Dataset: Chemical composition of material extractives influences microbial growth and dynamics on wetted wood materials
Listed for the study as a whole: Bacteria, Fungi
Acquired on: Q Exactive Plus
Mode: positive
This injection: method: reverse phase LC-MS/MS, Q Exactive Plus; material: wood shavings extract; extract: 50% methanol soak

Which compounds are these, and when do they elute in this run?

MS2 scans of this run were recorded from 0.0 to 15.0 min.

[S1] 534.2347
	123.044, 72 <C7H7O2+>
	137.060, 999 <C8H9O2+>
	147.044, 50 <C9H7O2+>
	149.060, 66 <C9H9O2+>
	167.070, 164 <C9H11O3+>
	168.074, 66
	271.096, 368 <C16H15O4+>
	285.112, 96 <C17H17O4+>
	297.112, 129 <C18H17O4+>
	315.122, 47 <C18H19O5+>
-> Ion C27H36NO10+, likely [M+NH4]+ of C27H32O10; structure open. Class: Dibenzylbutane lignans. Confidence 0.98. Retention 8.1 min.
Candidates for C27H32O10 [M+NH4]+, with the chance of each: COc1cc(C(O)C(CO)Oc2ccc(C(O)C(CO)c3ccc(O)c(OC)c3)cc2OC)ccc1O, p=44%; COc1cc(C(O)C(CO)Oc2ccc(C(O)C(CO)Oc3ccccc3OC)cc2OC)ccc1O, p=6%; none of these, p=50%

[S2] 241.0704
	125.060, 355 <C7H9O2+>
	149.059, 272 <C9H9O2+ (C2H4O4 lost)>
	151.039, 230 <C8H7O3+ (C3H6O3 lost)>
	153.018, 278 <C7H5O4+ (C4H8O2 lost)>
	153.054, 282 <C8H9O3+ (C3H4O3 lost)>
	179.996, 127
	181.049, 999 <C9H9O4+ (C2H4O2 lost)>
	189.001, 280
	195.065, 493 <C10H11O4+ (CH2O2 lost)>
	223.060, 207 <C11H11O5+ (H2O lost)>
-> Ion C11H13O6+, likely [M+H]+ of C11H12O6; structure open. Confidence 0.94. Retention 7.3 min.

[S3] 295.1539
	79.054, 164 <C6H7+>
	83.049, 69 <C5H7O+>
	93.070, 557 <C7H9+>
	115.039, 172 <C5H7O3+>
	119.086, 187 <C9H11+>
	121.101, 264 <C9H13+>
	129.018, 175 <C5H5O4+>
	151.039, 81 <C8H7O3+>
	157.049, 999 <C7H9O4+>
	158.053, 65
-> Ion C16H23O5+, likely [M+H]+ of C16H22O5; structure open. Confidence 0.86. Retention 7.7 min.

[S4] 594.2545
	123.044, 51 <C7H7O2+>
	137.060, 52 <C8H9O2+>
	167.070, 453 <C9H11O3+>
	191.070, 103 <C11H11O3+>
	197.081, 127 <C10H13O4+>
	295.096, 49 <C18H15O4+>
	301.106, 999 <C17H17O5+>
	327.123, 100 <C19H19O5+>
-> Ion C29H40NO12+, likely [M+NH4]+ of C29H36O12; structure open. Confidence 0.99. Retention 7.7 min.

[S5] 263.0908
	131.086, 49 <C10H11+>
	138.847, 47
	191.034, 444 <C10H7O4+ (C4H8O lost)>
	203.069, 111 <C12H11O3+ (C2H4O2 lost)>
	209.153, 64
	217.085, 84 <C13H13O3+ (CH2O2 lost)>
	235.195, 62
	263.091, 999 <C14H15O5+ precursor>
-> Ion C14H15O5+, likely [M+H]+ of C14H14O5; structure open. Confidence 0.93. Retention 8.3 min.
Candidates for C14H14O5 [M+H]+, with the chance of each: Khellactone, CC1(C)Oc2ccc3ccc(=O)oc3c2C(O)C1O, p=26%; Rutaretin, CC(C)(O)C1Cc2cc3ccc(=O)oc3c(O)c2O1, p=11%; CC1(C)Oc2ccc3c(=O)ccoc3c2C(O)C1O, p=9%; Smyrindiol, CC(C)(O)C1Oc2cc3oc(=O)ccc3cc2C1O, p=5%; CC1(C)Oc2cc3oc(=O)ccc3cc2C(O)C1O, p=3%; none of these, p=46%

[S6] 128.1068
	55.054, 649 <C4H7+ (C3H7NO lost)>
	59.049, 190 <C3H7O+ (C4H7N lost)>
	69.070, 381 <C5H9+ (C2H5NO lost)>
	71.049, 184 <C4H7O+ (C3H7N lost)>
	81.070, 186 <C6H9+ (CH5NO lost)>
	83.049, 88 <C5H7O+ (C2H7N lost)>
	83.085, 999 <C6H11+ (CH3NO lost)>
	109.101, 201
	111.080, 211 <C7H11O+ (NH3 lost)>
	128.107, 795 <C7H14NO+ precursor>
-> The ion is C7H14NO+. Confidence 0.99. Retention 7.8 min.

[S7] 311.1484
	69.034, 111 <C4H5O+>
	79.054, 278 <C6H7+>
	81.033, 98 <C5H5O+>
	85.029, 118 <C4H5O2+>
	91.054, 140 <C7H7+>
	93.070, 999 <C7H9+>
	107.085, 260 <C8H11+>
	119.086, 117 <C9H11+>
	121.101, 887 <C9H13+>
	225.006, 103
-> The ion is C16H23O6+. Confidence 0.99. Retention 7.8 min.

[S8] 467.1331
	123.044, 999 <C7H7O2+>
	139.039, 159 <C7H7O3+>
	167.070, 171 <C9H11O3+>
	267.065, 50 <C16H11O4+>
	269.081, 50 <C16H13O4+>
	275.091, 147 <C15H15O5+>
	285.076, 202 <C16H13O5+>
	295.061, 138
	297.075, 54 <C17H13O5+>
	315.085, 704 <C17H15O6+>
-> The ion is C25H23O9+. Confidence 0.99. Retention 7.8 min.

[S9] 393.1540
	73.028, 194 <C3H5O2+>
	125.060, 812 <C7H9O2+>
	137.059, 215 <C8H9O2+>
	149.023, 129 <C8H5O3+>
	151.039, 999 <C8H7O3+>
	167.070, 61 <C9H11O3+>
	179.070, 614 <C10H11O3+>
	187.075, 151 <C12H11O2+>
	189.091, 47 <C12H13O2+>
	197.081, 455 <C10H13O4+>
-> The ion is C20H25O8+. Confidence 1.00. Retention 8.0 min.

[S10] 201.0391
	70.958, 85
	96.961, 132
	113.963, 105
	117.935, 93
	128.951, 476
	135.945, 92
	137.964, 202
	158.961, 86
	159.946, 87
	169.013, 999 <C7H5O5+ (CH4O lost)>
-> Ion C8H9O6+, likely [M+H]+ of C8H8O6; structure open. Confidence 0.96. Retention 7.7 min.

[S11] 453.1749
	73.028, 102 <C3H5O2+>
	123.044, 131 <C7H7O2+>
	140.047, 436 <C7H8O3+•>
	149.059, 188 <C9H9O2+>
	155.070, 999 <C8H11O3+>
	177.055, 133 <C10H9O3+>
	181.049, 489 <C9H9O4+>
	181.085, 131 <C10H13O3+>
	209.081, 444 <C11H13O4+>
	227.091, 356 <C11H15O5+>
-> The ion is C22H29O10+. Class: Organooxygen compounds. Confidence 1.00. Retention 8.3 min.

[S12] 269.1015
	57.034, 77 <C3H5O+>
	107.049, 73 <C7H7O+>
	145.028, 387 <C9H5O2+>
	163.039, 70 <C9H7O3+>
	163.075, 115 <C10H11O2+>
	167.070, 73 <C9H11O3+>
	177.054, 999 <C10H9O3+ (C3H8O3 lost)>
	180.041, 204 <C9H8O4+•>
	195.065, 67 <C10H11O4+ (C3H6O2 lost)>
	195.102, 448 <C11H15O3+ (C2H2O3 lost)>
-> Ion C13H17O6+, likely [M+H]+ of C13H16O6; structure open. Class: Cinnamic acids and derivatives. Confidence 0.94. Retention 8.2 min.
Candidates for C13H16O6 [M+H]+, with the chance of each: COc1cc(C=CC(=O)O)ccc1OCC(O)CO, p=14%; none of these, p=86%

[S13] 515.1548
	123.044, 917 <C7H7O2+>
	139.039, 126 <C7H7O3+>
	167.070, 999 <C9H11O3+>
	191.033, 87 <C10H7O4+>
	191.071, 55 <C11H11O3+>
	193.086, 433 <C11H13O3+>
	211.144, 54
	309.077, 54
	328.092, 61
	329.102, 59 <C18H17O6+>
-> Ion C26H27O11+, likely [M+H]+ of C26H26O11; structure open. Confidence 0.97. Retention 7.4 min.

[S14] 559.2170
	109.065, 154 <C7H9O+>
	133.029, 108 <C8H5O2+>
	135.044, 124 <C8H7O2+>
	137.059, 999 <C8H9O2+>
	165.055, 568 <C9H9O3+>
	167.070, 538 <C9H11O3+>
	181.050, 432 <C9H9O4+>
	197.080, 654 <C10H13O4+>
	331.117, 79 <C18H19O6+>
	370.397, 80
-> The ion is C29H35O11+. Confidence 0.98. Retention 8.5 min.

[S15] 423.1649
	73.028, 81 <C3H5O2+>
	125.060, 803 <C7H9O2+>
	149.059, 420 <C9H9O2+>
	151.039, 999 <C8H7O3+>
	167.070, 183 <C9H11O3+>
	177.055, 69
	179.070, 666 <C10H11O3+>
	191.070, 123 <C11H11O3+>
	197.080, 452 <C10H13O4+>
	371.297, 61
-> The ion is C21H27O9+. Confidence 0.99. Retention 7.5 min.

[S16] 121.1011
	79.054, 492 <C6H7+ (C3H6 lost)>
	84.960, 157
	91.054, 489 <C7H7+ (C2H6 lost)>
	93.070, 999 <C7H9+ (C2H4 lost)>
	94.065, 77
	103.054, 90
	104.009, 140
	105.070, 137 <C8H9+ (CH4 lost)>
	117.959, 128
	121.101, 178 <C9H13+ precursor>
-> The ion is C9H13+. Confidence 1.00. Retention 7.6 min.

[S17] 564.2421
	89.059, 221 <C4H9O2+>
	137.059, 590 <C8H9O2+>
	165.055, 109 <C9H9O3+>
	167.070, 999 <C9H11O3+>
	197.080, 195 <C10H13O4+>
	265.085, 111 <C17H13O3+>
	271.096, 627 <C16H15O4+>
	285.111, 135 <C17H17O4+>
	297.112, 305 <C18H17O4+>
	301.106, 579 <C17H17O5+>
-> Ion C28H38NO11+, likely [M+NH4]+ of C28H34O11; structure open. Confidence 0.98. Retention 7.9 min.

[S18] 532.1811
	123.044, 744 <C7H7O2+>
	139.038, 154 <C7H7O3+>
	167.070, 999 <C9H11O3+>
	191.033, 65 <C10H7O4+>
	193.086, 229 <C11H13O3+>
	209.044, 86 <C10H9O5+>
	285.075, 83 <C16H13O5+>
	295.060, 113 <C17H11O5+>
	297.075, 64 <C17H13O5+>
	329.100, 83
-> Ion C26H30NO11+, likely [M+NH4]+ of C26H26O11; structure open. Confidence 0.99. Retention 7.4 min.

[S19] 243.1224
	95.049, 49 <C6H7O+>
	121.065, 109 <C8H9O+>
	130.967, 52
	153.055, 371 <C8H9O3+ (C4H10O2 lost)>
	167.070, 116 <C9H11O3+ (C3H8O2 lost)>
	179.070, 250 <C10H11O3+ (C2H8O2 lost)>
	181.086, 970 <C10H13O3+ (C2H6O2 lost)>
	182.089, 60
	184.073, 999 <C9H12O4+•>
	197.080, 52 <C10H13O4+ (C2H6O lost)>
-> Formula C12H18O5 ([M+H]+), rings plus double bonds: 4. No structure assigned. Retention 7.7 min.

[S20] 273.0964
	95.049, 175 <C6H7O+>
	111.044, 146 <C6H7O2+>
	123.044, 388 <C7H7O2+>
	135.044, 576 <C8H7O2+>
	139.039, 290 <C7H7O3+>
	140.047, 999 <C7H8O3+•>
	155.070, 708 <C8H11O3+>
	181.049, 209 <C9H9O4+ (C3H8O3 lost)>
	184.036, 544 <C8H8O5+•>
	199.060, 327 <C9H11O5+ (C3H6O2 lost)>
-> Ion C12H17O7+, likely [M+H]+ of C12H16O7; structure open. Confidence 0.96. Retention 7.4 min.
Candidates for C12H16O7 [M+H]+, with the chance of each: COc1cc(C(=O)O)cc(OC)c1OCC(O)CO (in silico), p=13%; 2,3-dihydroxypropyl 4-hydroxy-3,5-dimethoxybenzoate, COc1cc(C(=O)OCC(O)CO)cc(OC)c1O, p=10%; COc1cc(C(=O)OC(CO)CO)cc(OC)c1O, p=10%; COc1cc(C(=O)O)cc(OC)c1OC(CO)CO (in silico), p=3%; none of these, p=64%

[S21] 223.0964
	95.049, 150 <C6H7O+>
	113.964, 80
	123.044, 150 <C7H7O2+>
	140.047, 49
	141.959, 101
	149.023, 999 <C8H5O3+ (C4H10O lost)>
	150.026, 50
	155.070, 172 <C8H11O3+ (C4H4O lost)>
	177.055, 102 <C10H9O3+ (C2H6O lost)>
	183.065, 102 <C9H11O4+ (C3H4 lost)>
-> Ion C12H15O4+, likely [M+H]+ of C12H14O4; structure open. Confidence 0.99. Retention 8.4 min.
Candidates for C12H14O4 [M+H]+, with the chance of each: Diethyl phthalate, CCOC(=O)c1ccccc1C(=O)OCC, p=36%; none of these, p=64%

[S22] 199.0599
	95.049, 198 <C6H7O+>
	123.044, 90 <C7H7O2+ (C2H4O3 lost)>
	128.951, 67
	140.047, 999 <C7H8O3+•>
	141.050, 42
	155.070, 160 <C8H11O3+ (CO2 lost)>
	181.049, 49 <C9H9O4+ (H2O lost)>
-> [M+H]+ of Syringic acid (C9H10O5); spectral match. COc1cc(C(=O)O)cc(OC)c1O. Retention 8.0 min.

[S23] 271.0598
	137.059, 523
	165.069, 504 <C13H9+>
	183.080, 794 <C13H11O+ (C2O4 lost)>
	197.060, 467 <C13H9O2+ (C2H2O3 lost)>
	211.075, 880
	221.060, 250
	225.055, 601 <C14H9O3+ (CH2O2 lost)>
	243.065, 295 <C14H11O4+ (CO lost)>
	253.049, 774 <C15H9O4+ (H2O lost)>
	271.060, 999 <C15H11O5+ precursor>
-> The ion is C15H11O5+. Confidence 1.00. Retention 7.7 min.

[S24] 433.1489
	68.991, 57
	107.049, 76 <C7H7O+>
	110.151, 65
	127.112, 66 <C8H15O+>
	167.070, 289 <C9H11O3+>
	181.049, 999 <C9H9O4+>
	193.087, 82
	221.080, 525 <C12H13O4+>
	250.281, 69
	404.261, 74
-> Ion formula probably C22H25O9+. Confidence 0.77. Retention 8.3 min.

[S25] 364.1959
	75.044, 89 <C3H7O2+>
	79.054, 157 <C6H7+>
	85.028, 123 <C4H5O2+>
	93.070, 714 <C7H9+>
	107.085, 229 <C8H11+>
	119.086, 184 <C9H11+>
	121.101, 999 <C9H13+>
	149.096, 166 <C10H13O+>
	167.107, 158 <C10H15O2+>
	293.138, 162
-> Level 3: C16H26O8 | [M+NH4]+ | [(2S,3R,4S,5S,6R)-3,4,5-trihydroxy-6-(hydroxymethyl)oxan-2-yl] (2E,6E)-8-hydroxy-2,6-dimethylocta-2,6-dienoate or isomer | O(C(=O)C(C)=CCCC(C)=CCO)C1OC(CO)C(O)C(O)C1O. (Lipids and lipid-like molecules / Prenol lipids). Retention 8.0 min.

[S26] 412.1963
	137.060, 999 <C8H9O2+>
	163.075, 683 <C10H11O2+>
	167.070, 105 <C9H11O3+>
	175.075, 660 <C11H11O2+>
	179.070, 244 <C10H11O3+>
	189.091, 121 <C12H13O2+>
	191.069, 96 <C11H11O3+>
	205.086, 101 <C12H13O3+>
	209.080, 114 <C11H13O4+>
	235.096, 581 <C13H15O4+>
-> Ion C20H30NO8+, likely [M+NH4]+ of C20H26O8; structure open. Confidence 0.92. Retention 7.5 min.

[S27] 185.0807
	84.960, 179
	99.969, 52
	114.956, 113
	115.964, 61
	125.060, 331 <C7H9O2+ (C2H4O2 lost)>
	143.064, 53
	153.054, 999 <C8H9O3+ (CH4O lost)>
	154.062, 237 <C8H10O3+•>
	170.057, 160 <C8H10O4+•>
	185.081, 365 <C9H13O4+ precursor>
-> Ion C9H13O4+, likely [M+H]+ of C9H12O4; structure open. Confidence 0.94. Retention 8.2 min.
Candidates for C9H12O4 [M+H]+, with the chance of each: 3,4,5-Trimethoxyphenol, COc1cc(O)cc(OC)c1OC, p=18%; 2,4,5-trimethoxyphenol, COc1cc(OC)c(OC)cc1O, p=14%; 2,4,6-Trimethoxyphenol, COc1cc(OC)c(O)c(OC)c1, p=3%; none of these, p=65%

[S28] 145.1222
	67.054, 202 <C5H7+ (C3H10O2 lost)>
	69.070, 104 <C5H9+ (C3H8O2 lost)>
	81.070, 125 <C6H9+ (C2H8O2 lost)>
	84.960, 89
	100.076, 168
	103.956, 232
	104.008, 226
	109.101, 999 <C8H13+ (2 H2O lost)>
	121.966, 87
	122.019, 260
-> Ion C8H17O2+, likely [M+H]+ of C8H16O2; structure open. Confidence 0.94. Retention 7.2 min.

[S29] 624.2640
	109.065, 77 <C7H9O+>
	133.028, 61 <C8H5O2+>
	137.060, 401 <C8H9O2+>
	165.054, 366 <C9H9O3+>
	167.070, 49 <C9H11O3+>
	177.054, 40 <C10H9O3+>
	197.081, 999 <C10H13O4+>
	198.084, 51
	331.116, 92 <C18H19O6+>
-> Ion C30H42NO13+, likely [M+NH4]+ of C30H38O13; structure open. Confidence 0.99. Retention 8.4 min.

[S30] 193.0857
	105.070, 419 <C8H9+ (C3H4O3 lost)>
	115.054, 125 <C9H7+ (C2H6O3 lost)>
	125.019, 145
	125.059, 186 <C7H9O2+ (C4H4O lost)>
	133.065, 749 <C9H9O+ (C2H4O2 lost)>
	134.024, 273
	143.029, 132
	153.054, 296 <C8H9O3+ (C3H4 lost)>
	161.059, 999 <C10H9O2+ (CH4O lost)>
	193.086, 146 <C11H13O3+ precursor>
-> The ion is C11H13O3+. Class: Phenols. Confidence 1.00. Retention 8.3 min.
